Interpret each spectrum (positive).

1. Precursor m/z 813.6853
813.6929	100	C47H94N2O6P+ precursor
796.4940	1
795.7858	1
754.5448	1
753.5748	1
672.4935	1
628.5338	6
627.5362	1
563.5104	1
559.4565	1	C31H64N2O4P+
549.4765	1
535.4732	1
185.0752	1
184.0732	7	C5H15NO4P+
Result: [M+H]+ of SM 42:2;O2, C47H93N2O6P (rule-based lipid annotation). Eluted at 10.2 min.

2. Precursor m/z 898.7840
898.7795	100	C57H104NO6+ precursor
895.9100	2
881.7566	30	C57H101O6+ (loss of NH3)
863.7466	3	C57H99O5+ (loss of H2O + NH3)
625.5088	7	C40H67NO4+•
624.5042	5
623.5032	1
603.5320	6	C39H71O4+
601.5169	56	C39H69O4+
599.5020	45	C39H67O4+
553.5096	12
552.5059	14
551.5031	6	C35H67O4+
263.2368	2
Result: Ion formula C57H104NO6+; adduct and structure open. Likely class: Glycerolipids. Estimated probability 1.00. Eluted at 10.2 min.

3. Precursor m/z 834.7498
834.7531	100	C52H100NO6+ precursor
589.5197	4	C38H69O4+
579.5359	2
577.5194	5	C37H69O4+
575.5017	21	C37H67O4+
563.5009	22	C36H67O4+
561.4865	24	C36H65O4+
549.4871	10	C35H65O4+
547.4697	3	C35H63O4+
537.4857	15	C34H65O4+
535.4740	9	C34H63O4+
184.0731	51
Result: Level 3: TG 49:2 | C52H96O6 | [M+NH4]+. Eluted at 10.3 min.

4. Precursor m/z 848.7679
848.7678	100	C53H102NO6+ precursor
846.0461	1
831.7379	3	C53H99O6+ (loss of NH3)
761.5865	1
603.5341	8	C39H71O4+
577.5175	34	C37H69O4+
575.5019	64	C37H67O4+
551.5023	16	C35H67O4+
549.4857	40	C35H65O4+
547.4680	1
313.2710	1
265.2515	1
239.2371	1
Result: Lipid: TG 50:2 (C53H98O6, [M+NH4]+). Eluted at 10.3 min.

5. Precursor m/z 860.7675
860.7642	100	C54H102NO6+ precursor
858.0591	1
843.7409	4	C54H99O6+ (loss of NH3)
842.8281	2
675.6247	5	C44H83O4+
603.5247	3
601.5227	9	C39H69O4+
589.5123	7
587.4984	16
577.5136	3
575.5016	16	C37H67O4+
573.4866	5	C37H65O4+
563.5027	15	C36H67O4+
561.4863	12	C36H65O4+
Result: [M+NH4]+ of TG 51:3, C54H98O6 (rule-based lipid annotation). Sum composition; the individual chains are not resolved. Eluted at 10.3 min.

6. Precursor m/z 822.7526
822.7518	100	C51H100NO6+ precursor
805.7166	1
735.5702	2
577.5175	15	C37H69O4+
551.5023	40	C35H67O4+
549.4863	71	C35H65O4+
523.4697	13	C33H63O4+
521.4536	2
313.2741	1
239.2354	1
237.2184	1
Result: [M+NH4]+ of TG 48:1, C51H96O6 (rule-based lipid annotation). Eluted at 10.3 min.

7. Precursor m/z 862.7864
862.7875	100	C54H104NO6+ precursor
825.8182	3
761.6018	6
603.5182	2	C38H69NO4+•
591.5342	7	C38H71O4+
589.5206	17	C38H69O4+
577.5165	13	C37H69O4+
575.5002	14	C37H67O4+
565.5208	14	C36H69O4+
563.5026	17	C36H67O4+
561.4873	2	C36H65O4+
552.5048	5
551.5005	7	C35H67O4+
184.0718	5
Result: Lipid: TG 51:2 (C54H100O6, [M+NH4]+). Sum composition; the individual chains are not resolved. Eluted at 10.5 min.

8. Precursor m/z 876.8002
876.7995	96	C55H106NO6+ precursor
873.9990	3
859.7750	9	C55H103O6+ (loss of NH3)
605.5479	6	C39H73O4+
603.5337	80	C39H71O4+
579.5322	7	C37H71O4+
577.5178	100	C37H69O4+
575.6794	2
575.5035	12	C37H67O4+
551.5034	2
339.2899	2
313.2753	1
265.2533	4
239.2369	2
Result: Lipid: TG 52:2 (C55H102O6, [M+NH4]+). Eluted at 10.6 min.

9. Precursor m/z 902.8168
902.8130	100	C57H108NO6+ precursor
899.9294	2
885.7881	10	C57H105O6+ (loss of NH3)
867.7795	1
629.5495	6	C41H73O4+
605.5480	21	C39H73O4+
603.5326	89	C39H71O4+
601.6057	1
601.5179	23	C39H69O4+
577.5173	3
575.5027	4	C37H67O4+
339.2892	2
265.2522	2
Result: triacylglycerol; TG 54:3; C57H104O6; [M+NH4]+. Eluted at 10.6 min.

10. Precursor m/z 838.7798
826.8266	30
791.5558	24
773.5335	29
761.5027	52
756.5461	14
753.5862	7
697.5370	9
697.5084	29
653.5419	67
579.5354	48	C37H71O4+
565.5167	100	C36H69O4+
551.5018	98	C35H67O4+
537.4847	28	C34H65O4+
184.0709	16
Result: triacylglycerol; TG 49:0; C52H100O6; [M+NH4]+. Eluted at 10.7 min.

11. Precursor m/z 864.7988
864.7977	100	C54H106NO6+ precursor
806.5778	4
806.5557	1
782.5692	4
763.6012	1
605.5470	3	C39H73O4+
593.5539	4	C38H73O4+
591.5355	24	C38H71O4+
579.5294	6
577.5183	16	C37H69O4+
565.5176	17	C36H69O4+
563.5038	9	C36H67O4+
551.5021	3	C35H67O4+
184.0723	1
Result: triacylglycerol; TG 51:1; C54H102O6; [M+NH4]+. Eluted at 10.7 min.

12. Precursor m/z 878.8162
878.8137	100	C55H108NO6+ precursor
876.0098	2
861.7858	3
607.5613	1
605.5485	68	C39H73O4+
579.5327	71	C37H71O4+
577.5169	75	C37H69O4+
551.5016	6	C35H67O4+
265.2507	2
239.2372	1
Result: Lipid: TG 52:1 (C55H104O6, [M+NH4]+). Sum composition; the individual chains are not resolved. Eluted at 10.8 min.

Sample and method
Sample origin: Mus musculus
Genotype: db/m
Enos background: +/+
Health: control
Material: retina
Study: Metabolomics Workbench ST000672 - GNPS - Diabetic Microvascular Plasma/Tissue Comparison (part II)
